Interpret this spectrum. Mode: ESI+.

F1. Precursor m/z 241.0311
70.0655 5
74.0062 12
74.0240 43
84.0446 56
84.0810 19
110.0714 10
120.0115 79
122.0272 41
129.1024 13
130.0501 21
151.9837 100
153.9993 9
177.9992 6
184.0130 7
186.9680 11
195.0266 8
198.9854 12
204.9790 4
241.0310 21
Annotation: Formula C6H12N2O4S2, ion [M+H]+. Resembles Cystine (NC(CSSCC(N)C(=O)O)C(=O)O) but not peak for peak; possibly an isomer. Class: Organic acids and derivatives / Carboxylic acids and derivatives. It comes off at 18 s.
Peaks:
  m/z 74.0062 C2H4NS+ loss of C4H9NO4S
  m/z 74.0240 C2H4NO2+ loss of C4H9NO2S2
  m/z 120.0115 C3H6NO2S+ loss of C3H7NO2S
  m/z 122.0272 C3H8NO2S+ loss of C3H5NO2S
  m/z 151.9837 C3H6NO2S2+ loss of C3H7NO2
  m/z 153.9993 C3H8NO2S2+ loss of C3H5NO2
  m/z 177.9992 C5H8NO2S2+ loss of CH5NO2
  m/z 195.0266 C5H11N2O2S2+ loss of CH2O2
  m/z 241.0310 C6H13N2O4S2+ precursor

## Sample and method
Species: Mus musculus
Instrument: Q Exactive
Method: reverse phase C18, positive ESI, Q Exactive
Material: duodenum
Extract: methanol-water (1:1)
Study: ABX 3D Mouse Plates 1-16
